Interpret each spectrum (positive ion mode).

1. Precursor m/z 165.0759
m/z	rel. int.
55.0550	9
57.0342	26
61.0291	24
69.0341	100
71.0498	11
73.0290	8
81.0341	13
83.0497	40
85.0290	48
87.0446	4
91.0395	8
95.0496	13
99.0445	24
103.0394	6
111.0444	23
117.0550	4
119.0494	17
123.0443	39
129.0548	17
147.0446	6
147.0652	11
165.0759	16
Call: Composition C6H13O5+; not identified further. Class: Organooxygen compounds. Estimated probability 1.00. Eluted at 0.8 min.
Candidates, with the chance of each: Mannitol, OCC(O)C(O)C(O)C(O)CO as [M+H-H2O]+ (30%) | 1,5-anhydro-glucitol, OCC1OCC(O)C(O)C1O as [M+H]+ (8%) | 2-(hydroxymethyl)pentane-1,2,3,4,5-pentol, OCC(O)C(O)C(O)(CO)CO as [M+H-H2O]+ (4%) | OCC(O)C(O)C(O)CC(O)O as [M+H-H2O]+ (in silico) (3%) | other (55%)
Peak formulas, by exact mass: 165.0759 C6H13O5+ (precursor) | 147.0652 C6H11O4+ (H2O lost) | 129.0548 C6H9O3+ (2 H2O lost) | 111.0444 C6H7O2+ (3 H2O lost) | 103.0394 C4H7O3+ (C2H6O2 lost) | 99.0445 C5H7O2+ (CH6O3 lost) | 91.0395 C3H7O3+ (C3H6O2 lost) | 85.0290 C4H5O2+ (C2H8O3 lost) | 83.0497 C5H7O+ (CH6O4 lost) | 81.0341 C5H5O+ (CH8O4 lost) | 73.0290 C3H5O2+ (C3H8O3 lost) | 71.0498 C4H7O+ (C2H6O4 lost) | 69.0341 C4H5O+ (C2H8O4 lost) | 61.0291 C2H5O2+ | 57.0342 C3H5O+ | 55.0550 C4H7+

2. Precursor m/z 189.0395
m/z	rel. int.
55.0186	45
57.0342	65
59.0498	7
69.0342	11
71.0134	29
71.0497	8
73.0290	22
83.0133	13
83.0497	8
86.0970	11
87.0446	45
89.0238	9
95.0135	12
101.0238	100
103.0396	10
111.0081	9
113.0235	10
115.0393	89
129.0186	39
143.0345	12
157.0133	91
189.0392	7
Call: Level 4: C7H8O6 | [M+H]+. Eluted at 0.8 min.
Peak formulas, by exact mass: 189.0392 C7H9O6+ (precursor) | 157.0133 C6H5O5+ (CH4O lost) | 143.0345 C6H7O4+ (CH2O2 lost) | 129.0186 C5H5O4+ (C2H4O2 lost) | 115.0393 C5H7O3+ (C2H2O3 lost) | 113.0235 C5H5O3+ (C2H4O3 lost) | 111.0081 C5H3O3+ (C2H6O3 lost) | 103.0396 C4H7O3+ (C3H2O3 lost) | 101.0238 C4H5O3+ (C3H4O3 lost) | 95.0135 C5H3O2+ (C2H6O4 lost) | 89.0238 C3H5O3+ | 87.0446 C4H7O2+ | 83.0497 C5H7O+ | 83.0133 C4H3O2+ | 73.0290 C3H5O2+ | 71.0497 C4H7O+ | 71.0134 C3H3O2+ | 69.0342 C4H5O+ | 59.0498 C3H7O+ | 57.0342 C3H5O+ | 55.0186 C3H3O+

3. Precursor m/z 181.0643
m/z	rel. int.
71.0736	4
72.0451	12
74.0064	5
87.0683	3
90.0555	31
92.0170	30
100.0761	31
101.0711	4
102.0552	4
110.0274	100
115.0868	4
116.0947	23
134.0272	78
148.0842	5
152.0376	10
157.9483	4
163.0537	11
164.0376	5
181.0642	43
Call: Composition C5H13N2O3S+; not identified further. Estimated probability 0.98. Eluted at 1.2 min.
Peak formulas, by exact mass: 181.0642 C5H13N2O3S+ (precursor) | 164.0376 C5H10NO3S+ (NH3 lost) | 163.0537 C5H11N2O2S+ (H2O lost) | 152.0376 C4H10NO3S+ (CH3N lost) | 134.0272 C4H8NO2S+ (CH5NO lost) | 110.0274 C2H8NO2S+ (C3H5NO lost) | 102.0552 C4H8NO2+ (CH5NOS lost) | 100.0761 C5H10NO+ (H3NO2S lost) | 92.0170 C2H6NOS+ (C3H7NO2 lost) | 90.0555 C3H8NO2+ (C2H5NOS lost) | 74.0064 C2H4NS+ | 72.0451 C3H6NO+

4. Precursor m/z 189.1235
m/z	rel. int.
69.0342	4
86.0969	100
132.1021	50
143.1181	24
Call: Likely formula C8H16N2O3 ([M+H]+, ion C8H17N2O3+). Class: Carboxylic acids and derivatives. Estimated probability 0.97. Eluted at 1.0 min.
Candidates for C8H16N2O3 [M+H]+, with the chance of each: Gly-Ile, CCC(C)C(NC(=O)CN)C(=O)O (15%) | Gly-Leu, CC(C)CC(NC(=O)CN)C(=O)O (12%) | other (73%)
Peak formulas, by exact mass: 143.1181 C7H15N2O+ (CH2O2 lost) | 132.1021 C6H14NO2+ (C2H3NO lost) | 86.0969 C5H12N+ | 69.0342 C4H5O+

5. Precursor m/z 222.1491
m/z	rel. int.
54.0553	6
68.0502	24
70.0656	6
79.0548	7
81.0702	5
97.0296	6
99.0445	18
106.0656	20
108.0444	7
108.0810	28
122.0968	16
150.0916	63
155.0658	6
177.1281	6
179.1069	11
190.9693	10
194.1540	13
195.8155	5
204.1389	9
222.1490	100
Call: Composition C13H20NO2+; not identified further. Estimated probability 1.00. Eluted at 2.3 min.
Peak formulas, by exact mass: 222.1490 C13H20NO2+ (precursor) | 204.1389 C13H18NO+ (H2O lost) | 194.1540 C12H20NO+ (CO lost) | 179.1069 C11H15O2+ (C2H5N lost) | 177.1281 C12H17O+ (CH3NO lost) | 150.0916 C9H12NO+ (C4H8O lost) | 122.0968 C8H12N+ | 108.0810 C7H10N+ | 108.0444 C6H6NO+ | 106.0656 C7H8N+ | 99.0445 C5H7O2+ | 97.0296 C5H5O2+ | 81.0702 C6H9+ | 79.0548 C6H7+ | 70.0656 C4H8N+ | 68.0502 C4H6N+

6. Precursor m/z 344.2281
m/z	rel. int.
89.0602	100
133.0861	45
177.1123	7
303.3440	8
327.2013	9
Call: Best structure, with high confidence: heptaethylene glycol, OCCOCCOCCOCCOCCOCCOCCO (C14H30O8, [M+NH4]+). Class: Organooxygen compounds. Estimated probability 0.95. Eluted at 2.5 min.
Candidates for C14H30O8 [M+NH4]+, with the chance of each: heptaethylene glycol, OCCOCCOCCOCCOCCOCCOCCO (95%) | other (5%)
Peak formulas, by exact mass: 177.1123 C8H17O4+ (*CCOCCOCCOCCO) | 133.0861 C6H13O3+ (*CCOCCOCCO) | 89.0602 C4H9O2+ (*CCOCCO)

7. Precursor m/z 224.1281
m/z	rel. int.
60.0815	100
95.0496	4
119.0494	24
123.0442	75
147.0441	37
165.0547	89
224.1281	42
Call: Composition C12H18NO3+; not identified further. Class: Carboxylic acids and derivatives. Estimated probability 1.00. Eluted at 0.9 min.
Peak formulas, by exact mass: 224.1281 C12H18NO3+ (precursor) | 165.0547 C9H9O3+ (C3H9N lost) | 147.0441 C9H7O2+ (C3H11NO lost) | 123.0442 C7H7O2+ | 119.0494 C8H7O+ | 95.0496 C6H7O+ | 60.0815 C3H10N+

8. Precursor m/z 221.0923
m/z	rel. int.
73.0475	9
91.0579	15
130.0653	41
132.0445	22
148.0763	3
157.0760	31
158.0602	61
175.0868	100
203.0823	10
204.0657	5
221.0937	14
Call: Likely formula C11H12N2O3 ([M+H]+, ion C11H13N2O3+). Class: Indoles and derivatives. Estimated probability 0.96. Eluted at 0.9 min.
Candidates for C11H12N2O3 [M+H]+, with the chance of each: Oxindolylalanine, NC(CC1C(=O)Nc2ccccc21)C(=O)O (38%) | O=C(O)C1CC2c3ccccc3NOC2N1 (4%) | 2-(3-amino-2-oxo-3,4-dihydro-1H-quinolin-4-yl)acetic acid, NC1C(=O)Nc2ccccc2C1CC(=O)O (4%) | O=C(O)C1CC2(O)c3ccccc3NC2N1 (3%) | other (51%)
Peak formulas, by exact mass: 221.0937 C11H13N2O3+ (precursor) | 204.0657 C11H10NO3+ (NH3 lost) | 203.0823 C11H11N2O2+ (H2O lost) | 175.0868 C10H11N2O+ (CH2O2 lost) | 158.0602 C10H8NO+ (CH5NO2 lost) | 157.0760 C10H9N2+ (CH2O2 + H2O lost) | 132.0445 C8H6NO+ (C3H7NO2 lost) | 130.0653 C9H8N+ (C2H5NO3 lost)

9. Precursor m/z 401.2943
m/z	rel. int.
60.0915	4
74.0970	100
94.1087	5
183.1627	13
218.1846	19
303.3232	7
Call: Unknown. Eluted at 1.5 min.

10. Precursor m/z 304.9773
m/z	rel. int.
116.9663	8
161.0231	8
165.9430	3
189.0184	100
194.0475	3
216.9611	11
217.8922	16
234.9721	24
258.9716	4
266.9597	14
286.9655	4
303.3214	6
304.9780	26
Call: Unassigned. Eluted at 3.1 min.

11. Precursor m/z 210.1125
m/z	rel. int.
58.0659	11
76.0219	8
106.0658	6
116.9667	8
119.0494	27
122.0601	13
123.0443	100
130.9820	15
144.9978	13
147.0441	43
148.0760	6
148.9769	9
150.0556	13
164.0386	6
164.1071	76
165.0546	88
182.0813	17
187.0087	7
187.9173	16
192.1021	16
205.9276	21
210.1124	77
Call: Likely formula C11H15NO3 ([M+H]+, ion C11H16NO3+). Class: Carboxylic acids and derivatives. Estimated probability 0.94. Eluted at 0.9 min.
Candidates for C11H15NO3 [M+H]+, with the chance of each: CN(C)C(Cc1ccc(O)cc1)C(=O)O (23%) | other (77%)
Peak formulas, by exact mass: 210.1124 C11H16NO3+ (precursor) | 192.1021 C11H14NO2+ (H2O lost) | 182.0813 C9H12NO3+ (C2H4 lost) | 165.0546 C9H9O3+ (C2H7N lost) | 164.1071 C10H14NO+ (CH2O2 lost) | 150.0556 C8H8NO2+ (C3H8O lost) | 148.0760 C9H10NO+ (C2H6O2 lost) | 147.0441 C9H7O2+ (C2H9NO lost) | 123.0443 C7H7O2+ (C4H9NO lost) | 122.0601 C7H8NO+ (C4H8O2 lost) | 119.0494 C8H7O+ (C3H9NO2 lost) | 106.0658 C7H8N+ | 58.0659 C3H8N+

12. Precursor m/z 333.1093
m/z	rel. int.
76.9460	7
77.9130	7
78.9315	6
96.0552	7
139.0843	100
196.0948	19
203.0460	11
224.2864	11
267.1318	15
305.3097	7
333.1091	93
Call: Likely formula C11H22N2O6S ([M+Na]+, ion C11H22N2NaO6S+). Class: Carboxylic acids and derivatives. This ion alone may not settle the call. Estimated probability 0.92. Eluted at 1.2 min.
Peak formulas, by exact mass: 333.1091 C11H22N2NaO6S+ (precursor) | 267.1318 C11H20N2NaO4+ (H2O2S lost) | 203.0460 C5H12N2NaO3S+ | 196.0948 C8H15NNaO3+ | 139.0843 C5H12N2NaO+

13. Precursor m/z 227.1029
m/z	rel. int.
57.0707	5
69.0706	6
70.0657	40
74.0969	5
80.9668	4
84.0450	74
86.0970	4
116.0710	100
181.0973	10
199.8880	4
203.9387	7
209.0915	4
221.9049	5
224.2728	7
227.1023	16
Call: C10H14N2O4, seen as [M+H]+. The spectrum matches PyroGlu-Pro, O=C1CCC(C(=O)N2CCCC2C(=O)O)N1 (MSI level 2). Compound class: Carboxylic acids and derivatives. Eluted at 1.4 min.
Peak formulas, by exact mass: 227.1023 C10H15N2O4+ (precursor) | 181.0973 C9H13N2O2+ (CH2O2 lost) | 116.0710 C5H10NO2+ | 84.0450 C4H6NO+ (*C1CCC(=O)N1) | 70.0657 C4H8N+ pyrrolinium (proline/pyrrolidine immonium)

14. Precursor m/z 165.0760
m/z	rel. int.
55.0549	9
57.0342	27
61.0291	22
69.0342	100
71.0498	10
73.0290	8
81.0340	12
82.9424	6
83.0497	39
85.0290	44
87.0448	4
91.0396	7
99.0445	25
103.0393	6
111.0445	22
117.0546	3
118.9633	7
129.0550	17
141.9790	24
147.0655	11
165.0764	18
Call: Composition C6H13O5+; not identified further. Class: Organooxygen compounds. Estimated probability 1.00. Eluted at 1.9 min.
Peak formulas, by exact mass: 165.0764 C6H13O5+ (precursor) | 147.0655 C6H11O4+ (H2O lost) | 129.0550 C6H9O3+ (2 H2O lost) | 111.0445 C6H7O2+ (3 H2O lost) | 103.0393 C4H7O3+ (C2H6O2 lost) | 99.0445 C5H7O2+ (CH6O3 lost) | 91.0396 C3H7O3+ (C3H6O2 lost) | 87.0448 C4H7O2+ (C2H6O3 lost) | 85.0290 C4H5O2+ (C2H8O3 lost) | 83.0497 C5H7O+ (CH6O4 lost) | 81.0340 C5H5O+ (CH8O4 lost) | 73.0290 C3H5O2+ (C3H8O3 lost) | 71.0498 C4H7O+ (C2H6O4 lost) | 69.0342 C4H5O+ (C2H8O4 lost) | 61.0291 C2H5O2+ | 57.0342 C3H5O+ | 55.0549 C4H7+

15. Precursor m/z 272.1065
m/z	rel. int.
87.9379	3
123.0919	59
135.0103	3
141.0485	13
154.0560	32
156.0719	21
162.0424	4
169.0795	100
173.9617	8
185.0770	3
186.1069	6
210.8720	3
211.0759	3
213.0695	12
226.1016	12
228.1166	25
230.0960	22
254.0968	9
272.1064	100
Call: Likely formula C11H17N3O3S ([M+H]+, ion C11H18N3O3S+). Class: Carboxylic acids and derivatives. Estimated probability 0.75. Eluted at 0.8 min.
Candidates for C11H17N3O3S [M+H]+, with the chance of each: CSc1c(CC(NC(C)=O)C(=O)[O-])[n+](C)cn1C (in silico) (17%) | other (83%)
Peak formulas, by exact mass: 272.1064 C11H18N3O3S+ (precursor) | 254.0968 C11H16N3O2S+ (H2O lost) | 230.0960 C9H16N3O2S+ (C2H2O lost) | 228.1166 C10H18N3OS+ (CO2 lost) | 226.1016 C10H16N3OS+ (CH2O2 lost) | 213.0695 C9H13N2O2S+ (C2H5NO lost) | 186.1069 C8H16N3S+ (C3H2O3 lost) | 169.0795 C8H13N2S+ | 154.0560 C7H10N2S+• | 141.0485 C6H9N2S+ | 123.0919 C7H11N2+

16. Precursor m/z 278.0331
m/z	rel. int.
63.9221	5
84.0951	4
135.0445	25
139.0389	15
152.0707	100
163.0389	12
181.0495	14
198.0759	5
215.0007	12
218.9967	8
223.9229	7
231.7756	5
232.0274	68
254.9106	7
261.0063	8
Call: Likely formula C9H11NO7S ([M+H]+, ion C9H12NO7S+). Class: Carboxylic acids and derivatives. Estimated probability 1.00. Eluted at 1.0 min.
Candidates for C9H11NO7S [M+H]+, with the chance of each: DOPA sulfate, NC(Cc1ccc(O)c(OS(=O)(=O)O)c1)C(=O)O (18%) | other (82%)
Peak formulas, by exact mass: 261.0063 C9H9O7S+ (NH3 lost) | 232.0274 C8H10NO5S+ (CH2O2 lost) | 218.9967 C7H7O6S+ (C2H5NO lost) | 215.0007 C8H7O5S+ (CH5NO2 lost) | 198.0759 C9H12NO4+ (SO3 lost) | 181.0495 C9H9O4+ (H3NO3S lost) | 152.0707 C8H10NO2+ | 139.0389 C7H7O3+ | 135.0445 C8H7O2+

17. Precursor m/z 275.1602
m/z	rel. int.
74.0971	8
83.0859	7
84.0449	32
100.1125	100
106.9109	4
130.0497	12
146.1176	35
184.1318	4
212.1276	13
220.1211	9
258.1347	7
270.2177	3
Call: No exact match. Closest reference: gamma-Glutamylleucine, CC(C)CC(NC(=O)CCC(N)C(=O)O)C(=O)O ([M+H]+ 261.1445), shifted by +14.0157 (+CH2). Formula C12H22N2O5, [M+H]+. Likely change: one more CH2 (methylated form or homolog). The link is tentative. Eluted at 2.6 min.
Peak formulas, by exact mass: 258.1347 C12H20NO5+ (NH3 lost) | 146.1176 C7H16NO2+ | 130.0497 C5H8NO3+ | 100.1125 C6H14N+ | 84.0449 C4H6NO+

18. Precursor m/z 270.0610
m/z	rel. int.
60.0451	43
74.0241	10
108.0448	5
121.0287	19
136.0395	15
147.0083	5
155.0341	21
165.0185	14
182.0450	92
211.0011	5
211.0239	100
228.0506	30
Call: Likely formula C11H11NO7 ([M+H]+, ion C11H12NO7+). Class: Carboxylic acids and derivatives. Estimated probability 0.94. Eluted at 1.2 min.
Candidates for C11H11NO7 [M+H]+, with the chance of each: CC(=O)NC(Cc1cc(C(=O)O)oc(=O)c1)C(=O)O (in silico) (15%) | other (85%)
Peak formulas, by exact mass: 228.0506 C9H10NO6+ (C2H2O lost) | 211.0239 C9H7O6+ (C2H5NO lost) | 182.0450 C8H8NO4+ (C3H4O3 lost) | 165.0185 C8H5O4+ | 155.0341 C7H7O4+ | 136.0395 C7H6NO2+ | 121.0287 C7H5O2+ | 108.0448 C6H6NO+ | 74.0241 C2H4NO2+ | 60.0451 C2H6NO+

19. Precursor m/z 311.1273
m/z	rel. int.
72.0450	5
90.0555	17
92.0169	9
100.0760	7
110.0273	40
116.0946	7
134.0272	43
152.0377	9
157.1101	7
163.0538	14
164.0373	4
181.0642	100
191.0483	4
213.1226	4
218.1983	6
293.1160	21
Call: Likely formula C11H22N2O6S ([M+H]+, ion C11H23N2O6S+). Class: Carboxylic acids and derivatives. Estimated probability 0.98. Eluted at 1.2 min.
Candidates for C11H22N2O6S [M+H]+, with the chance of each: CC(C)(CO)C(O)C(=O)NCCC(=O)NCCS(=O)O (in silico) (20%) | other (80%)
Peak formulas, by exact mass: 181.0642 C5H13N2O3S+ | 163.0538 C5H11N2O2S+ | 152.0377 C4H10NO3S+ | 134.0272 C4H8NO2S+ | 110.0273 C2H8NO2S+ | 100.0760 C5H10NO+ | 92.0169 C2H6NOS+ | 90.0555 C3H8NO2+ | 72.0450 C3H6NO+

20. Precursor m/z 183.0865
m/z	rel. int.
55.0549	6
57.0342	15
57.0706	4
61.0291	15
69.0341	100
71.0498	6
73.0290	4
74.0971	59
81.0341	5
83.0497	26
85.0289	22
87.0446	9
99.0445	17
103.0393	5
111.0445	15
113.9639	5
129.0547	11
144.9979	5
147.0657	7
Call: Level 3: C6H14O6 | [M+H]+ | Mannitol or isomer | OCC(O)C(O)C(O)C(O)CO. (Organic oxygen compounds / Organooxygen compounds). Eluted at 0.9 min.
Peak formulas, by exact mass: 147.0657 C6H11O4+ (2 H2O lost) | 129.0547 C6H9O3+ (3 H2O lost) | 111.0445 C6H7O2+ (H8O4 lost) | 103.0393 C4H7O3+ (C2H8O3 lost) | 99.0445 C5H7O2+ (CH8O4 lost) | 87.0446 C4H7O2+ (C2H8O4 lost) | 85.0289 C4H5O2+ (C2H10O4 lost) | 83.0497 C5H7O+ | 81.0341 C5H5O+ | 73.0290 C3H5O2+ | 71.0498 C4H7O+ | 69.0341 C4H5O+ | 61.0291 C2H5O2+ | 57.0342 C3H5O+ | 55.0549 C4H7+

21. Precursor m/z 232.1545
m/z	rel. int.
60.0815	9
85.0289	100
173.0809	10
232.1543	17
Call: Lipid CAR 4:0 (C11H22NO4, [M]+), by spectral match. Branching and the place of the chain on the backbone are not determined. Belongs to acylcarnitine. Eluted at 1.2 min.
Peak formulas, by exact mass: 232.1543 C11H22NO4+ (precursor) | 173.0809 C8H13O4+ (C3H9N lost) | 85.0289 C4H5O2+ | 60.0815 C3H10N+

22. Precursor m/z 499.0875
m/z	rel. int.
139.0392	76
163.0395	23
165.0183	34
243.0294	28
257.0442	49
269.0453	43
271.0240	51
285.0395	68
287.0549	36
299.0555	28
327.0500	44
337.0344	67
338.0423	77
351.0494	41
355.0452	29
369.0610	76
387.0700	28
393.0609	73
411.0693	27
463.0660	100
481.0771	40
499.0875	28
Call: Likely formula C24H18O12 ([M+H]+, ion C24H19O12+). Estimated probability 0.97. Eluted at 1.0 min.
Candidates for C24H18O12 [M+H]+, with the chance of each: 2,4,6-tris(2,4,6-trihydroxyphenyl)benzene-1,3,5-triol, Oc1cc(O)c(-c2c(O)c(-c3c(O)cc(O)cc3O)c(O)c(-c3c(O)cc(O)cc3O)c2O)c(O)c1 (24%) | Oc1cc(O)cc(Oc2c(O)cc(O)c(-c3c(O)cc(O)c(-c4c(O)cc(O)cc4O)c3O)c2O)c1 (6%) | 2,4,6-tris(2,3,4-trihydroxyphenyl)benzene-1,3,5-triol, Oc1ccc(-c2c(O)c(-c3ccc(O)c(O)c3O)c(O)c(-c3ccc(O)c(O)c3O)c2O)c(O)c1O (5%) | other (65%)
Peak formulas, by exact mass: 499.0875 C24H19O12+ (precursor) | 481.0771 C24H17O11+ (H2O lost) | 463.0660 C24H15O10+ (2 H2O lost) | 393.0609 C21H13O8+ | 369.0610 C19H13O8+ | 355.0452 C18H11O8+ | 338.0423 C18H10O7+• | 327.0500 C17H11O7+ | 299.0555 C16H11O6+ | 285.0395 C15H9O6+ | 269.0453 C15H9O5+ | 243.0294 C13H7O5+ | 165.0183 C8H5O4+ | 163.0395 C9H7O3+ | 139.0392 C7H7O3+

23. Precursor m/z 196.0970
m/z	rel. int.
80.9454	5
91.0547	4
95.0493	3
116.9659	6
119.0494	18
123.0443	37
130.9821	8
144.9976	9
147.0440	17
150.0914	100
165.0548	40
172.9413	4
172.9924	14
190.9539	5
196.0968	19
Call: C10H13NO3, seen as [M+H]+. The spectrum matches N-Methyltyrosine, OC(=O)C(Cc1ccc(O)cc1)NC (MSI level 2). Compound class: Organic acids and derivatives > Carboxylic acids and derivatives. Eluted at 0.8 min.
Peak formulas, by exact mass: 196.0968 C10H14NO3+ (precursor) | 165.0548 C9H9O3+ (CH5N lost) | 150.0914 C9H12NO+ (CH2O2 lost) | 147.0440 C9H7O2+ (CH7NO lost) | 123.0443 C7H7O2+ (C3H7NO lost) | 119.0494 C8H7O+ (C2H7NO2 lost) | 95.0493 C6H7O+ (*c1ccc(O)cc1) | 91.0547 C7H7+ benzyl/tropylium

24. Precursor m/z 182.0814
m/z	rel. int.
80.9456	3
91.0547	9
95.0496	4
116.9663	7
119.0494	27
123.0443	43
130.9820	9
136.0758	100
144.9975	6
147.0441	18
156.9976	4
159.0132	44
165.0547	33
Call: C9H11NO3, seen as [M+H]+. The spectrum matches Tyrosine, NC(Cc1ccc(O)cc1)C(=O)O (MSI level 2). Belongs to Carboxylic acids and derivatives. Eluted at 0.8 min.
Peak formulas, by exact mass: 165.0547 C9H9O3+ (NH3 lost) | 147.0441 C9H7O2+ (H2O + NH3 lost) | 136.0758 C8H10NO+ (CH2O2 lost) | 123.0443 C7H7O2+ (C2H5NO lost) | 119.0494 C8H7O+ (CH5NO2 lost) | 95.0496 C6H7O+ (C3H5NO2 lost) | 91.0547 C7H7+ (C2H5NO3 lost)

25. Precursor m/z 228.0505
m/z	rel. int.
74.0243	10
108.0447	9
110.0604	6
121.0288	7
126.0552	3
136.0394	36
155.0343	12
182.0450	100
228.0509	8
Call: Composition C9H10NO6+; not identified further. Class: Carboxylic acids and derivatives. Estimated probability 1.00. Eluted at 1.2 min.
Peak formulas, by exact mass: 228.0509 C9H10NO6+ (precursor) | 182.0450 C8H8NO4+ (CH2O2 lost) | 155.0343 C7H7O4+ (C2H3NO2 lost) | 136.0394 C7H6NO2+ (C2H4O4 lost) | 121.0288 C7H5O2+ | 110.0604 C6H8NO+ | 108.0447 C6H6NO+ | 74.0243 C2H4NO2+

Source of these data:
Sample origin: Saccharina latissima
Instrument: Q Exactive HF
Study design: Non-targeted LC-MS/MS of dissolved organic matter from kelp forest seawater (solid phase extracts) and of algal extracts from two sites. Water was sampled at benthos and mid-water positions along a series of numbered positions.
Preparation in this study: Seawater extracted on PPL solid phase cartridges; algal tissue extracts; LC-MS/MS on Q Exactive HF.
Material: algal tissue extract
Setting: kelp forest site 1
Study: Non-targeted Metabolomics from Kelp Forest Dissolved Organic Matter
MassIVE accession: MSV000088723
